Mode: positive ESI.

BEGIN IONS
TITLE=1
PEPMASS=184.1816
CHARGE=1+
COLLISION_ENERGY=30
72.0810 61 C4H10N+
87.9428 4
96.0810 5 C6H10N+ (C4H12N2 lost)
113.1076 100 C6H13N2+ (C4H9N lost)
184.1824 5 C10H22N3+ (precursor)
END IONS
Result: The ion is C10H22N3+. Estimated probability 1.00. Observed at 831 s.

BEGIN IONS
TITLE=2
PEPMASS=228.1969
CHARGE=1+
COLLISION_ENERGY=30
67.0543 28 C5H7+
69.0701 27 C5H9+
81.0699 50 C6H9+
83.0856 55 C6H11+
95.0858 100 C7H11+
97.1013 18 C7H13+
109.1011 76 C8H13+
119.0856 14 C9H11+
141.0006 56
170.0281 14
172.0428 18
175.1493 88 C13H19+ (2 H2O + NH3 lost)
193.1587 60 C13H21O+ (H2O + NH3 lost)
228.1957 15 C13H26NO2+ (precursor)
END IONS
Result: The ion is C13H26NO2+. Estimated probability 1.00. Observed at 837 s.

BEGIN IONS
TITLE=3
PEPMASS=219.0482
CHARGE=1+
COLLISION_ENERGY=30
53.0389 17 C4H5+
77.0388 6 C6H5+
82.9446 3
95.0494 66 C6H7O+
105.0450 21
141.0008 89 C6H5O2S+ (C6H6 lost)
219.0481 100 C12H11O2S+ (precursor)
END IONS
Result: C12H11O2S+; most likely C12H10O2S as [M+H]+. No structure assigned. Class: Benzene and substituted derivatives. Estimated probability 1.00. Observed at 828 s.
Candidates for C12H10O2S [M+H]+, with the chance of each: Diphenylsulfone, O=S(=O)(c1ccccc1)c1ccccc1: 0.47 | not listed: 0.53

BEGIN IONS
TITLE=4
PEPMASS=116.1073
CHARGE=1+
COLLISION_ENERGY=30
72.0809 100 C4H10N+ (C2H4O lost)
74.0966 56 C4H12N+ (C2H2O lost)
98.0965 47 C6H12N+ (H2O lost)
116.1070 21 C6H14NO+ (precursor)
END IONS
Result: The ion is C6H14NO+. Estimated probability 1.00. Observed at 830 s.

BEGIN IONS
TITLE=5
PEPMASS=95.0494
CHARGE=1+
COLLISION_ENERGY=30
50.9516 6
53.0389 6 C4H5+ (C2H2O lost)
67.0545 10 C5H7+ (CO lost)
83.9212 6
95.0495 100 C6H7O+ (precursor)
END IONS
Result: The ion is C6H7O+. Estimated probability 0.97. Observed at 836 s.
Candidates for C6H6O [M+H]+, with the chance of each: bicyclo[3.1.0]hex-1(5)-en-6-one, O=c1c2c1CCC2: 0.06 | 3-methylpenta-1,2,4-trien-1-one, C=CC(C)=C=C=O: 0.06 | not listed: 0.88

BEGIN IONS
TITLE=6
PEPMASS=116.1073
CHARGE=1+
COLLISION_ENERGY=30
63.0500 12
72.0809 100 C4H10N+ (C2H4O lost)
74.0964 48 C4H12N+ (C2H2O lost)
98.0967 74 C6H12N+ (H2O lost)
116.1070 27 C6H14NO+ (precursor)
END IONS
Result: The ion is C6H14NO+. Estimated probability 1.00. Observed at 835 s.

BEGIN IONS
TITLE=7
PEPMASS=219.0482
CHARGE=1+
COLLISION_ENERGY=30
53.0390 17 C4H5+
82.9449 3
95.0494 63 C6H7O+
105.0452 22
141.0009 94 C6H5O2S+ (C6H6 lost)
219.0481 100 C12H11O2S+ (precursor)
END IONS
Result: C12H11O2S+; most likely C12H10O2S as [M+H]+. No structure assigned. Class: Benzene and substituted derivatives. Estimated probability 1.00. Observed at 835 s.
Candidates for C12H10O2S [M+H]+, with the chance of each: Diphenylsulfone, O=S(=O)(c1ccccc1)c1ccccc1: 0.47 | not listed: 0.53

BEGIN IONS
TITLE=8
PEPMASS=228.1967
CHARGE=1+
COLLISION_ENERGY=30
67.0546 19 C5H7+
81.0699 42 C6H9+
83.0857 38 C6H11+
95.0492 10 C6H7O+
95.0858 100 C7H11+
97.1014 11 C7H13+
109.1013 46 C8H13+
119.0860 15 C9H11+
133.1027 11
141.0008 42
170.0278 12
175.1481 68 C13H19+ (2 H2O + NH3 lost)
193.1591 33 C13H21O+ (H2O + NH3 lost)
228.1970 12 C13H26NO2+ (precursor)
END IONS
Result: The ion is C13H26NO2+. Estimated probability 1.00. Observed at 834 s.

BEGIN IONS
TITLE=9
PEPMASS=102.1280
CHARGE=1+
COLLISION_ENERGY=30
58.0656 7 C3H8N+ (C3H8 lost)
60.0812 16 C3H10N+ (C3H6 lost)
72.0808 2 C4H10N+ (C2H6 lost)
74.0603 2
74.0966 14 C4H12N+ (C2H4 lost)
90.0945 1
102.1281 100 C6H16N+ (precursor)
END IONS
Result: The ion is C6H16N+. Class: Organonitrogen compounds. Estimated probability 1.00. Observed at 834 s.

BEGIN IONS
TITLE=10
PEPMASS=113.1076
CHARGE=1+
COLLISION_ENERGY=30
56.0499 4
58.0653 11 C3H8N+ (C3H5N lost)
70.0654 100 C4H8N+ (C2H5N lost)
72.0806 3
81.0577 3
96.0811 69 C6H10N+ (NH3 lost)
113.1074 50 C6H13N2+ (precursor)
END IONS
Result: The ion is C6H13N2+. Estimated probability 1.00. Observed at 834 s.

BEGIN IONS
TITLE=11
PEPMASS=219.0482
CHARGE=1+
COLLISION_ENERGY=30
53.0390 18 C4H5+
77.0391 4
95.0494 62 C6H7O+
105.0453 22
141.0009 94 C6H5O2S+ (C6H6 lost)
219.0483 100 C12H11O2S+ (precursor)
END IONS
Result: C12H11O2S+; most likely C12H10O2S as [M+H]+. No structure assigned. Class: Benzene and substituted derivatives. Estimated probability 1.00. Observed at 832 s.
Candidates for C12H10O2S [M+H]+, with the chance of each: Diphenylsulfone, O=S(=O)(c1ccccc1)c1ccccc1: 0.47 | not listed: 0.53

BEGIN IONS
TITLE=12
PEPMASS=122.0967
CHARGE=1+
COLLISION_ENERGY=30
79.0543 1 C6H7+ (C2H5N lost)
81.0699 1 C6H9+ (C2H3N lost)
107.0733 1 C7H9N+•
122.0968 100 C8H12N+ (precursor)
END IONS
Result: The ion is C8H12N+. Estimated probability 1.00. Observed at 835 s.

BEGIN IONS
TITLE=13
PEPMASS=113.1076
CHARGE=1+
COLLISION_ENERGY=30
58.0655 14 C3H8N+ (C3H5N lost)
70.0654 100 C4H8N+ (C2H5N lost)
72.0808 4 C4H10N+ (C2H3N lost)
79.0539 3
96.0811 80 C6H10N+ (NH3 lost)
113.1078 51 C6H13N2+ (precursor)
END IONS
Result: The ion is C6H13N2+. Estimated probability 1.00. Observed at 830 s.

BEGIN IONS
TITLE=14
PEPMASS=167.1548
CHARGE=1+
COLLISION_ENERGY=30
65.9141 1
125.1079 12 C7H13N2+ (C3H6 lost)
139.1227 2 C8H15N2+ (C2H4 lost)
167.1548 100 C10H19N2+ (precursor)
END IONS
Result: The ion is C10H19N2+. Estimated probability 0.99. Observed at 830 s.

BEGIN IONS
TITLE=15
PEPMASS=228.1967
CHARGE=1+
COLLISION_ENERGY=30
67.0544 17 C5H7+
69.0700 11 C5H9+
81.0701 38 C6H9+
83.0855 56 C6H11+
95.0858 100 C7H11+
97.1016 22 C7H13+
109.1015 55 C8H13+
119.0865 13 C9H11+
141.0006 65
170.0276 22
172.0436 15
175.1485 67 C13H19+ (2 H2O + NH3 lost)
193.1601 43 C13H21O+ (H2O + NH3 lost)
228.1960 13 C13H26NO2+ (precursor)
END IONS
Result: The ion is C13H26NO2+. Estimated probability 1.00. Observed at 830 s.

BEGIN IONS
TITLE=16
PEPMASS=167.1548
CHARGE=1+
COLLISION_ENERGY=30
125.1079 8 C7H13N2+ (C3H6 lost)
139.1237 2 C8H15N2+ (C2H4 lost)
167.1548 100 C10H19N2+ (precursor)
END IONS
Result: The ion is C10H19N2+. Estimated probability 1.00. Observed at 837 s.

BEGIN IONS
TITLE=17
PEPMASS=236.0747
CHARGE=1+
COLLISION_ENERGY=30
95.0495 7 C6H7O+
141.0005 25 C6H5O2S+ (C6H9N lost)
156.0461 7
219.0478 100 C12H11O2S+ (NH3 lost)
END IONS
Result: Best structure, with high confidence: Diphenylsulfone, O=S(=O)(c1ccccc1)c1ccccc1 (C12H10O2S, [M+NH4]+). Class: Benzene and substituted derivatives. Estimated probability 0.95. Observed at 835 s.
Candidates for C12H10O2S [M+NH4]+, with the chance of each: Diphenylsulfone, O=S(=O)(c1ccccc1)c1ccccc1: 0.95 | not listed: 0.05

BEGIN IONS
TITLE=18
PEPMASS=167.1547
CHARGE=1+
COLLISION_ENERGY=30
125.1081 9 C7H13N2+ (C3H6 lost)
139.1229 2 C8H15N2+ (C2H4 lost)
167.1548 100 C10H19N2+ (precursor)
END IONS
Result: The ion is C10H19N2+. Estimated probability 0.99. Observed at 833 s.

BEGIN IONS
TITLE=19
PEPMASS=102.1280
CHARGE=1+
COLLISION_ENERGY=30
58.0655 5 C3H8N+ (C3H8 lost)
60.0811 15 C3H10N+ (C3H6 lost)
72.0811 2 C4H10N+ (C2H6 lost)
74.0600 3
74.0966 14 C4H12N+ (C2H4 lost)
102.1280 100 C6H16N+ (precursor)
END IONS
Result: The ion is C6H16N+. Estimated probability 1.00. Observed at 831 s.

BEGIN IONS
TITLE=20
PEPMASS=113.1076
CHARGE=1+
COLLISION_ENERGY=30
56.0501 4
58.0656 14 C3H8N+ (C3H5N lost)
70.0654 100 C4H8N+ (C2H5N lost)
72.0809 4
96.0810 73 C6H10N+ (NH3 lost)
113.1077 45 C6H13N2+ (precursor)
END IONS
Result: C6H13N2+; most likely C6H12N2 as [M+H]+. No structure assigned. Estimated probability 0.96. Observed at 837 s.

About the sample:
Organism or sample type: Homo sapiens
Acquired on: Thermo Q Exactive Plus Orbitrap
Material: jejunum lumen supernatant
Time: time point 14
Method: HILIC, positive mode
Run details: factor: Time point 14
Project: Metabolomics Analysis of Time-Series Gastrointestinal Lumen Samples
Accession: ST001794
